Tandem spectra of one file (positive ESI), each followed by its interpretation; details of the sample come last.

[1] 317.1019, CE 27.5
[317.1016,98](precursor)  [299.0903,3]  [207.0649,4](C11H11O4+)  [199.0601,5](C9H11O5+)  [181.0495,100](C9H9O4+)  [163.0390,82](C9H7O3+)  [145.0285,15](C9H5O2+)  [135.0441,20](C8H7O2+)  [125.0598,2](C7H9O2+)  [123.0443,7](C7H7O2+)
[117.0338,10](C8H5O+)  [111.0446,3](C6H7O2+)  [107.0495,5](C7H7O+)  [97.0288,2](C5H5O2+)  [89.0391,7](C7H5+)  [83.0134,4](C4H3O2+)  [79.0549,3](C6H7+)  [67.0549,2]
Best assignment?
Level 3: related to the [M+H]+ ion of a known compound, O=C1c2cc(O)cc(O)c2OCC1c1ccc(O)c(O)c1, with +C2H4 (+28.0313 Da). Ion C17H17O6+, neutral C17H16O6.

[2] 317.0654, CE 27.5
[317.0655,100](precursor)  [302.0421,13](C15H10O7+•)  [299.0571,1]  [288.0626,1]  [285.0394,5](C15H9O6+)  [274.0472,4](C14H10O6+•)  [273.0394,2](C14H9O6+)  [271.0599,1](C15H11O5+)  [261.0760,1](C14H13O5+)  [257.0447,3](C14H9O5+)
[246.0522,2](C13H10O5+•)  [245.0445,2](C13H9O5+)  [243.0652,3](C14H11O4+)  [231.0287,1](C12H7O5+)  [229.0497,4](C13H9O4+)  [228.0418,2](C13H8O4+•)  [219.0292,1](C11H7O5+)  [217.0497,2](C12H9O4+)  [215.0710,1](C13H11O3+)  [203.0341,1](C11H7O4+)
[201.0548,1](C12H9O3+)  [200.0465,1]  [197.0728,1]  [196.0686,1]  [195.0663,1]  [179.0340,2](C9H7O4+)  [167.0341,3](C8H7O4+)  [163.0390,1](C9H7O3+)  [153.0183,11](C7H5O4+)  [151.0389,2](C8H7O3+)
[139.0389,1](C7H7O3+)  [137.0233,3](C7H5O3+)  [126.0315,1]  [121.0286,2](C7H5O2+)  [93.0340,2](C6H5O+)  [92.0263,2](C6H4O+•)
Identity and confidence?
Composition C16H13O7+; not identified further. Likely class: Flavonoids.

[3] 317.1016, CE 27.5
[317.1018,24](precursor)  [299.0904,6]  [272.2221,5]  [254.2114,8]  [236.2008,4]  [207.0648,7](C11H11O4+)  [195.0650,4]  [189.0552,2](C11H9O3+)  [183.0287,4]  [179.0701,4](C10H11O3+)
[177.0546,4](C10H9O3+)  [166.0577,2]  [165.0546,100](C9H9O3+)  [165.0186,3]  [163.0390,3](C9H7O3+)  [161.0596,6](C10H9O2+)  [153.0547,6](C8H9O3+)  [153.0181,4]  [151.0389,2](C8H7O3+)  [149.0599,3](C9H9O2+)
[147.0440,25](C9H7O2+)  [141.0543,6]  [139.0390,5](C7H7O3+)  [137.0597,4](C8H9O2+)  [123.0442,59](C7H7O2+)  [119.0493,9](C8H7O+)  [107.0494,2]  [95.0858,2]  [95.0496,2](C6H7O+)  [91.0549,5](C7H7+)
[81.0704,2]  [69.0342,20]  [67.0548,2](C5H7+)
Annotation?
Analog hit: 3`,4,4`,5,7-Pentahydroxyflavan | Oc1cc(O)c2c(c1)OC(c1ccc(O)c(O)c1)CC2O | [M+H]+ | delta +26.0157 | +C2H2. Ion C17H17O6+, neutral C17H16O6. Probably C2H2 more (two carbons and a double bond); the site is not known. The formula is firmer than the structure.

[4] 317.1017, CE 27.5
[317.1017,87](precursor)  [299.0919,3](C17H15O5+)  [207.0653,4](C11H11O4+)  [199.0598,3](C9H11O5+)  [181.0495,100](C9H9O4+)  [163.0390,78](C9H7O3+)  [145.0284,13](C9H5O2+)  [135.0441,18](C8H7O2+)  [123.0442,6](C7H7O2+)  [117.0337,10](C8H5O+)
[111.0447,2](C6H7O2+)  [107.0495,5](C7H7O+)  [97.0289,2](C5H5O2+)  [89.0391,8](C7H5+)  [83.0133,3](C4H3O2+)  [79.0549,3](C6H7+)
Annotation?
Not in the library, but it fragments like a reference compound (O=C1c2cc(O)cc(O)c2OCC1c1ccc(O)c(O)c1) offset by +28.0313 = +C2H4. Ion C17H17O6+, neutral C17H16O6.

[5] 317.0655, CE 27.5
[317.0652,100](precursor)  [302.0420,75](C15H10O7+•)  [301.0342,26](C15H9O7+)  [285.0390,2](C15H9O6+)  [274.0470,7]  [257.0444,2](C14H9O5+)  [245.0446,3](C13H9O5+)  [229.0494,3](C13H9O4+)  [228.0414,7]  [153.0182,2](C7H5O4+)
[137.0234,4](C7H5O3+)  [110.0383,2]
What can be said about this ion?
Neutral formula C16H12O7 ([M+H]+); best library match 3-O-methylquercetin, SMILES COc1c(-c2ccc(O)c(O)c2)oc2cc(O)cc(O)c2c1=O.

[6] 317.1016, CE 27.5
[317.1018,24](precursor)  [299.0904,6]  [272.2221,5]  [254.2114,8]  [236.2008,4]  [207.0648,7](C11H11O4+)  [195.0650,4]  [189.0552,2](C11H9O3+)  [183.0287,4]  [179.0701,4](C10H11O3+)
[177.0546,4](C10H9O3+)  [166.0577,2]  [165.0546,100](C9H9O3+)  [165.0186,3]  [163.0390,3](C9H7O3+)  [161.0596,6](C10H9O2+)  [153.0547,6](C8H9O3+)  [153.0181,4]  [151.0389,2](C8H7O3+)  [149.0599,3](C9H9O2+)
[147.0440,25](C9H7O2+)  [141.0543,6]  [139.0390,5](C7H7O3+)  [137.0597,4](C8H9O2+)  [123.0442,59](C7H7O2+)  [119.0493,9](C8H7O+)  [107.0494,2]  [95.0858,2]  [95.0496,2](C6H7O+)  [91.0549,5](C7H7+)
[81.0704,2]  [69.0342,20]  [67.0548,2](C5H7+)
Identity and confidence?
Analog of 3`,4,4`,5,7-Pentahydroxyflavan (Oc1cc(O)c2c(c1)OC(c1ccc(O)c(O)c1)CC2O); mass difference +26.0157, +C2H2. Formula C17H16O6, [M+H]+. Most simply C2H2 more (two carbons and a double bond), position undetermined. The scaffold is a hypothesis.

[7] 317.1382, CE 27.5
[317.1382,4](precursor)  [299.1280,3](C18H19O4+)  [243.0651,3]  [211.0963,15](C11H15O4+)  [193.0858,4](C11H13O3+)  [179.0342,2]  [169.0859,2](C9H13O3+)  [167.0340,5]  [137.0236,3]  [107.0495,100](C7H7O+)
Best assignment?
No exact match. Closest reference: 1-(2,6-dimethoxyphenyl)-3-(4-hydroxyphenyl)propan-1-one, COc1cccc(OC)c1C(=O)CCc1ccc(O)cc1 ([M+H]+ 287.1278), shifted by +30.0106 (+CH2O). Likely C18H20O5, observed as [M+H]+. Treat the relationship as a lead only.

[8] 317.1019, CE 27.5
[317.1016,75](precursor)  [299.0557,12]  [288.0620,8]  [271.0598,22](C15H11O5+)  [261.0743,5]  [243.0651,49](C14H11O4+)  [215.0701,19](C13H11O3+)  [207.0650,5](C11H11O4+)  [200.0469,8]  [199.0600,22](C9H11O5+)
[197.0595,9](C13H9O2+)  [197.0442,7](C9H9O5+)  [187.0753,7](C12H11O2+)  [181.0494,100](C9H9O4+)  [179.0338,26](C9H7O4+)  [169.0649,6](C12H9O+)  [167.0339,63](C8H7O4+)  [163.0390,65](C9H7O3+)  [151.0390,13](C8H7O3+)  [145.0281,11](C9H5O2+)
[137.0234,38](C7H5O3+)  [135.0442,16](C8H7O2+)  [125.0233,6](C6H5O3+)  [123.0443,15](C7H7O2+)  [121.0286,12](C7H5O2+)  [117.0341,5](C8H5O+)  [111.0443,5](C6H7O2+)  [107.0495,7](C7H7O+)  [95.0497,8](C6H7O+)  [93.0341,5](C6H5O+)
[83.0133,19](C4H3O2+)  [79.0548,4](C6H7+)  [68.9978,5](C3HO2+)  [67.0549,11](C5H7+)  [65.0393,5](C5H5+)  [55.0186,4](C3H3O+)
Which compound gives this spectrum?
Ion C17H17O6+, likely [M+H]+ of C17H16O6; structure open.
Structure candidates for C17H16O6 [M+H]+, most likely first: Cc1c(O)c(C)c2c(c1O)C(=O)CC(c1ccc(O)c(O)c1)O2: 0.21 | COc1cc2c(c(O)c1C)C(=O)CC(c1ccc(O)c(O)c1)O2: 0.04 | other: 0.75

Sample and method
Study organism: Cheniella glauca
Mass spectrometer: Q Exactive
Title: Reference metabolome of Cheniella glauca, several tissues, redundant spectra removed
